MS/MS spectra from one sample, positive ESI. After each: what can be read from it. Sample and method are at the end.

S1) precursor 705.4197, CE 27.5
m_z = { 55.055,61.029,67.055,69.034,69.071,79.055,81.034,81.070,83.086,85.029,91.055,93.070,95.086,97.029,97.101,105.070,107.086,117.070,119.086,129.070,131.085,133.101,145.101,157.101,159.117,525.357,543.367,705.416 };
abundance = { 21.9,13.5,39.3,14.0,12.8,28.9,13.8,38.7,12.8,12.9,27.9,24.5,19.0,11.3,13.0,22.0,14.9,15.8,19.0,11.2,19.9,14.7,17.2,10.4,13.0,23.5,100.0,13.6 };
ion = ["C4H7+","C2H5O2+","C5H7+","C4H5O+","C5H9+","C6H7+","C5H5O+","C6H9+","C6H11+","C4H5O2+","C7H7+","C7H9+","C7H11+","C5H5O2+","C7H13+","C8H9+","C8H11+","C9H9+","C9H11+","C10H9+","C10H11+","C10H13+","C11H13+","C12H13+","C12H15+","C33H49O5+","C33H51O6+","precursor"]
-> Ion formula C39H61O11+; adduct and structure open. Confidence 0.96.

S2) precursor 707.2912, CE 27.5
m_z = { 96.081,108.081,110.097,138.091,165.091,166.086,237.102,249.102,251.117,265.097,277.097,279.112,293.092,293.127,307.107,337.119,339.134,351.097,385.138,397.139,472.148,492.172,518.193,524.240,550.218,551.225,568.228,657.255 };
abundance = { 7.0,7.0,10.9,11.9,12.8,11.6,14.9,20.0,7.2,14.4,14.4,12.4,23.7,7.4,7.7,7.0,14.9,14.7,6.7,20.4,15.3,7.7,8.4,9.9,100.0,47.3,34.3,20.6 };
ion = ["C6H10N+","C7H10N+","C7H12N+","C8H12NO+","C10H13O2+","C9H12NO2+","C15H13N2O+","C16H13N2O+","C16H15N2O+","C16H13N2O2+","C17H13N2O2+","C17H15N2O2+","C17H13N2O3+","C18H17N2O2+","C18H15N2O3+","","C19H19N2O4+","C19H15N2O5+","C20H21N2O6+","C21H21N2O6+","","","C28H28N3O7+","C28H34N3O7+","C29H32N3O8+","","C29H34N3O9+","C35H37N4O9+"]
-> Ion C36H43N4O11+, likely [M+H]+ of C36H42N4O11; structure open. Class: Tetrapyrroles and derivatives. Confidence 0.94.

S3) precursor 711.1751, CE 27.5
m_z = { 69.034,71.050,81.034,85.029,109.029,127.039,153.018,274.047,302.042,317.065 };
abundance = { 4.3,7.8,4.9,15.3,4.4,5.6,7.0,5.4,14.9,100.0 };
ion = ["C4H5O+","C4H7O+","C5H5O+","C4H5O2+","C6H5O2+","C6H7O3+","C7H5O4+","","C15H10O7+•","C16H13O7+"]
-> Ion formula C31H35O19+; adduct and structure open. Class: Flavonoids. Confidence 1.00.

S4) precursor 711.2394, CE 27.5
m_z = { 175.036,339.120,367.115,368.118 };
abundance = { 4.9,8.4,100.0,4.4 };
ion = ["C8H8NaO3+","C18H20NaO5+","C19H20NaO6+",""]
-> Ion formula C38H40NaO12+; adduct and structure open. Confidence 0.92.

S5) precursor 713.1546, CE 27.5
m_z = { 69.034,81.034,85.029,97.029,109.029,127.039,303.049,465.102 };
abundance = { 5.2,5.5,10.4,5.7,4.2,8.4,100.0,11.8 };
ion = ["C4H5O+","C5H5O+","C4H5O2+","C5H5O2+","C6H5O2+","C6H7O3+","C15H11O7+","C21H21O12+"]
-> Ion C30H33O20+, likely [M+H]+ of C30H32O20; structure open. Confidence 0.98.
Structure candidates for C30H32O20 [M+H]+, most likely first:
  O=C(O)CC(=O)OCC1OC(Oc2c(-c3ccc(OC4OC(CO)C(O)C(O)C4O)c(O)c3)oc3cc(O)cc(O)c3c2=O)C(O)C(O)C1O 0.13
  O=C(O)CC(=O)OCC1OC(OCC2OC(Oc3c(-c4ccc(O)c(O)c4)oc4cc(O)cc(O)c4c3=O)C(O)C(O)C2O)C(O)C(O)C1O (in silico) 0.11
  O=C(O)CC(=O)OCC1OC(Oc2c(-c3ccc(O)c(OC4OC(CO)C(O)C(O)C4O)c3)oc3cc(O)cc(O)c3c2=O)C(O)C(O)C1O (in silico) 0.03
  other 0.73

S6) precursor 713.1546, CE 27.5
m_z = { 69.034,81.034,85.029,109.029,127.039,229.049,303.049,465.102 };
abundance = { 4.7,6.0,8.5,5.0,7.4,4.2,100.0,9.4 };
ion = ["C4H5O+","C5H5O+","C4H5O2+","C6H5O2+","C6H7O3+","C13H9O4+","C15H11O7+","C21H21O12+"]
-> Ion C30H33O20+, likely [M+H]+ of C30H32O20; structure open. Class: Flavonoids. Confidence 0.98.
Structure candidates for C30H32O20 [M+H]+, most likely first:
  O=C(O)CC(=O)OCC1OC(Oc2c(-c3ccc(OC4OC(CO)C(O)C(O)C4O)c(O)c3)oc3cc(O)cc(O)c3c2=O)C(O)C(O)C1O 0.13
  O=C(O)CC(=O)OCC1OC(OCC2OC(Oc3c(-c4ccc(O)c(O)c4)oc4cc(O)cc(O)c4c3=O)C(O)C(O)C2O)C(O)C(O)C1O (in silico) 0.11
  O=C(O)CC(=O)OCC1OC(Oc2c(-c3ccc(O)c(OC4OC(CO)C(O)C(O)C4O)c3)oc3cc(O)cc(O)c3c2=O)C(O)C(O)C1O (in silico) 0.03
  other 0.73

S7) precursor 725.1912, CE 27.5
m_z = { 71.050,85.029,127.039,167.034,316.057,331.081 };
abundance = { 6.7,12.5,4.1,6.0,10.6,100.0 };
ion = ["C4H7O+","C4H5O2+","C6H7O3+","C8H7O4+","C16H12O7+•","C17H15O7+"]
-> Ion formula C32H37O19+; adduct and structure open. Confidence 0.95.
Structure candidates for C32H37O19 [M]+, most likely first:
  COc1cc(-c2[o+]c3cc(O)cc(O)c3cc2OC2OC(COC(=O)CC(=O)O)C(O)C(O)C2OC2OC(C)C(O)C(O)C2O)cc(OC)c1O (in silico) 0.11
  COc1cc(-c2[o+]c3cc(O)cc(O)c3cc2OC2OC(COC3OC(C)C(OC(=O)CC(=O)O)C(O)C3O)C(O)C(O)C2O)cc(OC)c1O 0.04
  other 0.85

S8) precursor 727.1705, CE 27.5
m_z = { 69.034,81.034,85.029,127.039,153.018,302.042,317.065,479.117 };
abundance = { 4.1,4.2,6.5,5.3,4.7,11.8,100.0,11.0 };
ion = ["C4H5O+","C5H5O+","C4H5O2+","C6H7O3+","C7H5O4+","C15H10O7+•","C16H13O7+","C22H23O12+"]
-> Ion C31H35O20+, likely [M+H]+ of C31H34O20; structure open. Confidence 0.98.

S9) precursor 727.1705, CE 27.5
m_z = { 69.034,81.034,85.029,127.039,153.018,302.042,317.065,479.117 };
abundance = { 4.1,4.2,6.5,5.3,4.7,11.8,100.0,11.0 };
ion = ["C4H5O+","C5H5O+","C4H5O2+","C6H7O3+","C7H5O4+","C15H10O7+•","C16H13O7+","C22H23O12+"]
-> Ion C31H35O20+, likely [M+H]+ of C31H34O20; structure open. Confidence 0.98.

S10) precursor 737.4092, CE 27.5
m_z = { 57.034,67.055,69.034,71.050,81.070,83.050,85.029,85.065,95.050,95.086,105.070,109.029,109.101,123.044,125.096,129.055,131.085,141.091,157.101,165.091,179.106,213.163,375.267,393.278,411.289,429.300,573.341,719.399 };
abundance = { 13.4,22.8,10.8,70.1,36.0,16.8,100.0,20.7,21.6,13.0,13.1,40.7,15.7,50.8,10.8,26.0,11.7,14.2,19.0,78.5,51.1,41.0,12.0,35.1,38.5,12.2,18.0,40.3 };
ion = ["C3H5O+","C5H7+","C4H5O+","C4H7O+","C6H9+","C5H7O+","C4H5O2+","C5H9O+","C6H7O+","C7H11+","C8H9+","C6H5O2+","C8H13+","C7H7O2+","C8H13O+","C6H9O3+","C10H11+","C8H13O2+","C12H13+","C10H13O2+","C11H15O2+","C16H21+","C27H35O+","C27H37O2+","C27H39O3+","C27H41O4+","C33H49O8+","C39H59O12+"]
-> Ion C39H61O13+, likely [M+H]+ of C39H60O13; structure open. Confidence 0.97.

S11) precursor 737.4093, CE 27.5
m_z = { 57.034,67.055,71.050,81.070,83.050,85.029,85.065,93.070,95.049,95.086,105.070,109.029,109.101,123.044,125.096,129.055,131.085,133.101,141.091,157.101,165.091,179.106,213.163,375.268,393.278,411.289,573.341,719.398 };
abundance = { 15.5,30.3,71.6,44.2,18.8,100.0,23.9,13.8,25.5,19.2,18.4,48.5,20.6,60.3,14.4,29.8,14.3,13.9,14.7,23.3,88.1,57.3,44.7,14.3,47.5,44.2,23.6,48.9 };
ion = ["C3H5O+","C5H7+","C4H7O+","C6H9+","C5H7O+","C4H5O2+","C5H9O+","C7H9+","C6H7O+","C7H11+","C8H9+","C6H5O2+","C8H13+","C7H7O2+","C8H13O+","C6H9O3+","C10H11+","C10H13+","C8H13O2+","C12H13+","C10H13O2+","C11H15O2+","C16H21+","C27H35O+","C27H37O2+","C27H39O3+","C33H49O8+","C39H59O12+"]
-> Ion C39H61O13+, likely [M+H]+ of C39H60O13; structure open. Class: Steroids and steroid derivatives. Confidence 0.97.

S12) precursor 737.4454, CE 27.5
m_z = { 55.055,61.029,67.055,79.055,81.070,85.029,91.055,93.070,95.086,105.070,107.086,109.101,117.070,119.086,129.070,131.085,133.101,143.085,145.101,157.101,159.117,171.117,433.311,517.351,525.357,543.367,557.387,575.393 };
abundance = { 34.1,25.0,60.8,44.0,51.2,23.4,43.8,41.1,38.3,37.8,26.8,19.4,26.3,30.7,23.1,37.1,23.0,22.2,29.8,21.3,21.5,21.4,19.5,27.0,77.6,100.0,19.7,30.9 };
ion = ["C4H7+","C2H5O2+","C5H7+","C6H7+","C6H9+","C4H5O2+","C7H7+","C7H9+","C7H11+","C8H9+","C8H11+","C8H13+","C9H9+","C9H11+","C10H9+","C10H11+","C10H13+","C11H11+","C11H13+","C12H13+","C12H15+","C13H15+","","C31H49O6+","C33H49O5+","C33H51O6+","","C34H55O7+"]
-> Ion formula C40H65O12+; adduct and structure open. Confidence 0.95.

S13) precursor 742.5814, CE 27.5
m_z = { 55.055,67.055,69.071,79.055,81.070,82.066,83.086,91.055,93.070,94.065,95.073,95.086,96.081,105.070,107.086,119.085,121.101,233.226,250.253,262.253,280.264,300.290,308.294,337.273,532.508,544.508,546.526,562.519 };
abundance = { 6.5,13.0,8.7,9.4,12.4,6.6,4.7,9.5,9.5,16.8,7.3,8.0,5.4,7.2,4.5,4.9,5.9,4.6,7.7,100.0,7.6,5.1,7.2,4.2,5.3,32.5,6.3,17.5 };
ion = ["C4H7+","C5H7+","C5H9+","C6H7+","C6H9+","C5H8N+","C6H11+","C7H7+","C7H9+","C6H8N+","","C7H11+","C6H10N+","C8H9+","C8H11+","C9H11+","C9H13+","C17H29+","C17H32N+","C18H32N+","C18H34NO+","C18H38NO2+","C20H38NO+","C21H37O3+","C35H66NO2+","C36H66NO2+","C36H68NO2+","C36H68NO3+"]
-> Ion C42H80NO9+, likely [M+H]+ of C42H79NO9; structure open. Confidence 0.98.

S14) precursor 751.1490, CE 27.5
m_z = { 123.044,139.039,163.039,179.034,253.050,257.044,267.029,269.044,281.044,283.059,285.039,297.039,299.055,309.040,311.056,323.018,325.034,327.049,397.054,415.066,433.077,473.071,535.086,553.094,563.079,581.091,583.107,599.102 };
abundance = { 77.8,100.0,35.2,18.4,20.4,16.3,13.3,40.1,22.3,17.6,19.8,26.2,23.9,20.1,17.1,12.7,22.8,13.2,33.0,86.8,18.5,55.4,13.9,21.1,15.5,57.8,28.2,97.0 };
ion = ["C7H7O2+","C7H7O3+","C9H7O3+","C9H7O4+","C15H9O4+","C14H9O5+","","C15H9O5+","C16H9O5+","C16H11O5+","C15H9O6+","C16H9O6+","C16H11O6+","C17H9O6+","C17H11O6+","","C17H9O7+","C17H11O7+","C20H13O9+","C20H15O10+","C20H17O11+","C22H17O12+","C27H19O12+","","","C28H21O14+","C28H23O14+","C28H23O15+"]
-> Ion C36H31O18+, likely [M+H]+ of C36H30O18; structure open. Confidence 0.98.

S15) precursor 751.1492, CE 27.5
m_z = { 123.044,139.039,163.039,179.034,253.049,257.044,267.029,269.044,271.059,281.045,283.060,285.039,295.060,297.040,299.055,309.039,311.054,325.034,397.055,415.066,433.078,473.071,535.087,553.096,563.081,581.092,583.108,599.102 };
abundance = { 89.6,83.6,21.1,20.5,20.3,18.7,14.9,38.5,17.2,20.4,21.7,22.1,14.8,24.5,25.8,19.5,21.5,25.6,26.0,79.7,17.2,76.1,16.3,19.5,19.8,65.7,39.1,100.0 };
ion = ["C7H7O2+","C7H7O3+","C9H7O3+","C9H7O4+","C15H9O4+","C14H9O5+","","C15H9O5+","C15H11O5+","C16H9O5+","C16H11O5+","C15H9O6+","C17H11O5+","C16H9O6+","C16H11O6+","C17H9O6+","C17H11O6+","C17H9O7+","C20H13O9+","C20H15O10+","C20H17O11+","C22H17O12+","C27H19O12+","C27H21O13+","C28H19O13+","C28H21O14+","C28H23O14+","C28H23O15+"]
-> Ion C36H31O18+, likely [M+H]+ of C36H30O18; structure open. Confidence 0.98.

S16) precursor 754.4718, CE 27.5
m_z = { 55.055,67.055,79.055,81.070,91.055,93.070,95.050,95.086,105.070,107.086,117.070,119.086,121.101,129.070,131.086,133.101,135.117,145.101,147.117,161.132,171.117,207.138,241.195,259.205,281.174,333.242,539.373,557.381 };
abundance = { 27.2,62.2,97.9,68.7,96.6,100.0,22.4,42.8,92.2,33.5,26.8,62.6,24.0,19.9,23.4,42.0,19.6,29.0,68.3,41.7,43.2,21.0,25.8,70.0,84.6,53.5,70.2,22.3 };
ion = ["C4H7+","C5H7+","C6H7+","C6H9+","C7H7+","C7H9+","C6H7O+","C7H11+","C8H9+","C8H11+","C9H9+","C9H11+","C9H13+","C10H9+","C10H11+","C10H13+","C10H15+","C11H13+","C11H15+","C12H17+","C13H15+","C13H19O2+","C18H25+","C18H27O+","C16H25O4+","C21H33O3+","","C34H53O6+"]
-> Best formula C40H64O12 as [M+NH4]+; not identified further.

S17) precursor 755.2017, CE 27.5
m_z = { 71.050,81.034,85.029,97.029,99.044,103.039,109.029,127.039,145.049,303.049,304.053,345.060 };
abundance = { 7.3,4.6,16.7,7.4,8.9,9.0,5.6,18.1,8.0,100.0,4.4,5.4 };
ion = ["C4H7O+","C5H5O+","C4H5O2+","C5H5O2+","C5H7O2+","C4H7O3+","C6H5O2+","C6H7O3+","","C15H11O7+","",""]
-> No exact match. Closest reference: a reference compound, COc1cc(O)c2c(=O)c(OC3OC(COC(=O)CC(C)(O)CC(=O)O)C(OC4OC(C)C(O)C(O)C4O)C(O)C3O)c(-c3ccc(O)cc3)oc2c1 ([M+H]+ 753.2237), shifted by +1.9793 (+O -CH2). Likely C33H38O20, observed as [M+H]+. The link is tentative.

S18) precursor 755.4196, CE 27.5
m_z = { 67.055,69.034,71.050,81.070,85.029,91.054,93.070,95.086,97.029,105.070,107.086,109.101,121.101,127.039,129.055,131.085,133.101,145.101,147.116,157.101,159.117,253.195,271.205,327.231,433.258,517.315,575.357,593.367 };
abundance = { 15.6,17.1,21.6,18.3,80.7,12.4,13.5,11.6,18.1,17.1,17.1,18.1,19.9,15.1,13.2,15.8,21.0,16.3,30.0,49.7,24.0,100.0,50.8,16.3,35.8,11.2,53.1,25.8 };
ion = ["C5H7+","C4H5O+","C4H7O+","C6H9+","C4H5O2+","C7H7+","C7H9+","C7H11+","C5H5O2+","C8H9+","C8H11+","C8H13+","C9H13+","C6H7O3+","C6H9O3+","C10H11+","C10H13+","C11H13+","C11H15+","C12H13+","C12H15+","C19H25+","C19H27O+","C22H31O2+","C25H37O6+","C30H45O7+","C33H51O8+","C33H53O9+"]
-> Ion C39H63O14+, likely [M+H]+ of C39H62O14; structure open. Confidence 0.95.

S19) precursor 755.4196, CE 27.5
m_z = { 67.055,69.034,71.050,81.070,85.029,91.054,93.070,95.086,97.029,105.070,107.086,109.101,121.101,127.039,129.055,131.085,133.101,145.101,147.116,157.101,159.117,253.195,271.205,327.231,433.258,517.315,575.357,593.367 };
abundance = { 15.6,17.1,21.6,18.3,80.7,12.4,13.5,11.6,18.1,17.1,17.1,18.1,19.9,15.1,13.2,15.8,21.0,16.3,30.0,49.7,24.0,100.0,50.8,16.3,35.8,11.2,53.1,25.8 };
ion = ["C5H7+","C4H5O+","C4H7O+","C6H9+","C4H5O2+","C7H7+","C7H9+","C7H11+","C5H5O2+","C8H9+","C8H11+","C8H13+","C9H13+","C6H7O3+","C6H9O3+","C10H11+","C10H13+","C11H13+","C11H15+","C12H13+","C12H15+","C19H25+","C19H27O+","C22H31O2+","C25H37O6+","C30H45O7+","C33H51O8+","C33H53O9+"]
-> Ion C39H63O14+, likely [M+H]+ of C39H62O14; structure open. Class: Steroids and steroid derivatives. Confidence 0.95.

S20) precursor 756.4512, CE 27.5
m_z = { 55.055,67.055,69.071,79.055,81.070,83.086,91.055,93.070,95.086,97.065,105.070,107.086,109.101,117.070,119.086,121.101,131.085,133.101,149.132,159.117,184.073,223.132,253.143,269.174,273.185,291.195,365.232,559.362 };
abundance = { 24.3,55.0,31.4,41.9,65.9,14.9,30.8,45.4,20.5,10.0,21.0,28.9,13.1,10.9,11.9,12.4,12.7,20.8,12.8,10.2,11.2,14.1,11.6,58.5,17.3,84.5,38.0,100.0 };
ion = ["C4H7+","C5H7+","C5H9+","C6H7+","C6H9+","C6H11+","C7H7+","C7H9+","C7H11+","C6H9O+","C8H9+","C8H11+","C8H13+","C9H9+","C9H11+","C9H13+","C10H11+","C10H13+","C11H17+","C12H15+","C9H12O4+•","C13H19O3+","C14H21O4+","C15H25O4+","C18H25O2+","C18H27O3+","C21H33O5+","C33H51O7+"]
-> Ion C39H66NO13+, likely [M+NH4]+ of C39H62O13; structure open. Confidence 0.94.

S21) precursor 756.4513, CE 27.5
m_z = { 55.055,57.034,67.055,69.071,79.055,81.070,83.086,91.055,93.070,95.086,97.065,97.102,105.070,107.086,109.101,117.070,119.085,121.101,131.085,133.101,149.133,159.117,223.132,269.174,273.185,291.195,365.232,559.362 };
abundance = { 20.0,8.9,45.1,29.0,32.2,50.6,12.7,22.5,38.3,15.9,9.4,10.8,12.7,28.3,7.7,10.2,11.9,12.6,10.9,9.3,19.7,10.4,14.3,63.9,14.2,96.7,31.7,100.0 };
ion = ["C4H7+","C3H5O+","C5H7+","C5H9+","C6H7+","C6H9+","C6H11+","C7H7+","C7H9+","C7H11+","C6H9O+","C7H13+","C8H9+","C8H11+","C8H13+","C9H9+","C9H11+","C9H13+","C10H11+","C10H13+","C11H17+","C12H15+","C13H19O3+","C15H25O4+","C18H25O2+","C18H27O3+","C21H33O5+","C33H51O7+"]
-> Ion C39H66NO13+, likely [M+NH4]+ of C39H62O13; structure open. Confidence 0.94.

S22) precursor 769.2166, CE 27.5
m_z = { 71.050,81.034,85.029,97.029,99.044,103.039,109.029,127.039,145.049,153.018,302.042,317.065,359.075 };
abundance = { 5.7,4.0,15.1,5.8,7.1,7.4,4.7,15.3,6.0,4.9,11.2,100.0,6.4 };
ion = ["C4H7O+","C5H5O+","C4H5O2+","C5H5O2+","","","C6H5O2+","C6H7O3+","","C7H5O4+","C15H10O7+•","C16H13O7+",""]
-> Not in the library, but it fragments like Typhaneoside (COc1cc(-c2oc3cc(O)cc(O)c3c(=O)c2OC2OC(COC3OC(C)C(O)C(O)C3O)C(O)C(O)C2OC2OC(C)C(O)C(O)C2O)ccc1O) offset by -2.0157 = -H2. So [M+H]+ of C34H40O20. The formula is firmer than the structure.

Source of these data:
Species named by the depositors: Dioscorea bulbifera
Instrument: Q Exactive
Dataset: Reference metabolome of Dioscorea bulbifera, several tissues, redundant spectra removed
